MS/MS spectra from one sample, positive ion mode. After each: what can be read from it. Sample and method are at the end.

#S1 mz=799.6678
184.0733 [699] "C5H15NO4P+"
657.6970 [303]
658.6773 [999]
739.6171 [32]
781.7640 [148]
Assignment: sphingomyelin; SM 41:2;O2; C46H91N2O6P; [M+H]+. Elutes at 23.1 min.

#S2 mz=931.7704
95.0853 [18] "C7H11+"
339.2894 [21] "C21H39O3+"
575.5039 [24] "C37H67O4+"
577.5192 [43] "C37H69O4+"
597.4855 [31] "C37H66NaO4+"
599.5017 [42]
603.5353 [49] "C39H71O4+"
625.5170 [59]
626.5218 [22]
627.5352 [82] "C41H71O4+"
628.5397 [28]
649.5175 [163]
650.5214 [56]
653.5501 [31]
675.5332 [57] "C43H72NaO4+"
676.5362 [19]
677.5487 [28]
931.7735 [999] "precursor"
Assignment: Likely formula C59H104O6 ([M+Na]+, ion C59H104NaO6+). Elutes at 28.0 min.

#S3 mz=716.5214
95.0853 [65] "C7H11+"
109.1012 [44] "C8H13+"
121.1012 [53] "C9H13+"
135.1170 [47] "C10H15+"
184.0736 [208] "C5H15NO4P+"
219.2112 [34]
265.2527 [41] "C18H33O+"
339.2896 [101] "C21H39O3+"
575.5037 [999] "C37H67O4+ (loss of C2H8NO4P)"
Assignment: Composition C39H75NO8P+; not identified further. Elutes at 19.7 min.

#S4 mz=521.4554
93.0697 [84] "C7H9+"
95.0853 [580] "C7H11+"
97.1010 [257] "C7H13+"
107.0855 [95] "C8H11+"
109.1011 [421] "C8H13+"
111.0804 [51] "C7H11O+"
111.1168 [164] "C8H15+"
121.1012 [342] "C9H13+"
123.1169 [251] "C9H15+"
135.1170 [317] "C10H15+"
137.1326 [150] "C10H17+"
149.1325 [140] "C11H17+"
209.1902 [47] "C14H25O+"
211.2059 [159] "C14H27O+"
219.2109 [103] "C16H27+"
237.2216 [172] "C16H29O+"
285.2427 [58] "C17H33O3+"
521.4568 [999] "precursor"
Assignment: Composition C33H61O4+; not identified further. Elutes at 26.8 min.

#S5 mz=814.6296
184.0743 [999] "C5H15NO4P+"
629.5743 [75]
753.6032 [36]
754.6071 [174]
Assignment: phosphatidylcholine; PC 38:2; C46H88NO8P; [M+H]+. Elutes at 22.3 min.

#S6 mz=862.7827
95.0853 [195] "C7H11+"
97.1009 [93] "C7H13+"
109.1011 [144] "C8H13+"
121.1013 [97] "C9H13+"
123.1169 [88] "C9H15+"
135.1168 [118] "C10H15+"
137.1328 [52] "C10H17+"
149.1322 [52] "C11H17+"
265.2527 [133] "C18H33O+"
339.2900 [66] "C21H39O3+"
549.4874 [74] "C35H65O4+"
563.5037 [999] "C36H67O4+"
565.5193 [62] "C36H69O4+"
575.5034 [285] "C37H67O4+"
577.5189 [285] "C37H69O4+"
589.5197 [326] "C38H69O4+"
591.5351 [356] "C38H71O4+"
603.5347 [206] "C39H71O4+"
Assignment: Lipid: TG 51:2 (C54H100O6, [M+NH4]+). Elutes at 27.9 min.

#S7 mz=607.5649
95.0853 [281] "C7H11+"
97.1010 [154] "C7H13+"
109.1012 [212] "C8H13+"
111.1168 [90] "C8H15+"
123.1169 [137] "C9H15+"
125.1324 [23] "C9H17+"
137.1327 [68] "C10H17+"
151.1482 [27] "C11H19+"
165.1636 [16] "C12H21+"
179.1795 [10]
193.1953 [11]
249.2580 [45] "C18H33+"
267.2683 [150] "C18H35O+"
607.5660 [999] "precursor"
Assignment: Composition C39H75O4+; not identified further. Elutes at 25.2 min.

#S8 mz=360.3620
119.0857 [726] "C9H11+"
240.2691 [346] "C16H34N+ (loss of C9H12)"
360.3630 [999] "precursor"
Assignment: Composition C25H46N+; not identified further. Class: Benzene and substituted derivatives. Elutes at 8.3 min.

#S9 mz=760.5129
95.0853 [138] "C7H11+"
97.1010 [43] "C7H13+"
109.1012 [75] "C8H13+"
121.1010 [46] "C9H13+"
123.1171 [39]
135.1170 [66] "C10H15+"
137.1326 [39]
184.0735 [413]
239.2370 [44] "C16H31O+"
263.2372 [32]
265.2528 [30]
313.2739 [67] "C19H37O3+"
337.2737 [45] "C21H37O3+"
339.2894 [95] "C21H39O3+"
350.2691 [48] "C21H36NO3+"
575.5035 [999] "C37H67O4+ (loss of C3H8NO6P)"
Assignment: Lipid: PS 34:2 (C40H74NO10P, [M+H]+). Only the total of carbons and double bonds is known. Elutes at 15.8 min.

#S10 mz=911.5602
265.0090 [45] "C6H11NaO8P+"
283.0192 [999] "C6H13NaO9P+"
341.3054 [109] "C21H41O3+"
629.5511 [122] "C41H73O4+"
651.5325 [141]
Assignment: [M+Na]+ of PI 38:3, C47H85O13P. Elutes at 18.7 min.

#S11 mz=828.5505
146.9819 [329] "C2H5NaO4P+"
513.2381 [37]
623.5040 [187] "C41H67O4+"
645.4854 [999]
769.4789 [151] "C43H71NaO8P+ (loss of C3H9N)"
Assignment: Likely formula C46H80NO8P ([M+Na]+, ion C46H80NNaO8P+). Class: Glycerophospholipids. Elutes at 18.5 min.

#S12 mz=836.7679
95.0853 [155] "C7H11+"
97.1009 [68] "C7H13+"
109.1011 [127] "C8H13+"
121.1012 [53] "C9H13+"
123.1169 [88] "C9H15+"
135.1170 [62] "C10H15+"
137.1326 [55] "C10H17+"
225.2213 [46] "C15H29O+"
239.2371 [94] "C16H31O+"
265.2525 [76] "C18H33O+"
313.2740 [56] "C19H37O3+"
537.4882 [505] "C34H65O4+"
549.4879 [233] "C35H65O4+"
551.5036 [242] "C35H67O4+"
563.5038 [999] "C36H67O4+"
565.5187 [224] "C36H69O4+"
577.5189 [430] "C37H69O4+"
591.5355 [88] "C38H71O4+"
Assignment: Lipid: TG 49:1 (C52H98O6, [M+NH4]+). Elutes at 28.0 min.

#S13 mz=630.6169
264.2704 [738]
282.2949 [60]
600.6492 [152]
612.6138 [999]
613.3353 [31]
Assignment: Level 3: Cer 18:1;O2/24:1 | C42H81NO3 | [M+H-H2O]+. Elutes at 24.6 min.

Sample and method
Sample origin: Homo sapiens
Mass spectrometer: LTQ Orbitrap Velos
Sample metadata: material: hepatocarcinoma cell line cells; extract: chloroform/methanol lipid phase (MPLEx); time: 8 h; treatment: Ebola virus infection; method: lipidomics LC-MS/MS positive mode, LTQ Orbitrap Velos
Dataset: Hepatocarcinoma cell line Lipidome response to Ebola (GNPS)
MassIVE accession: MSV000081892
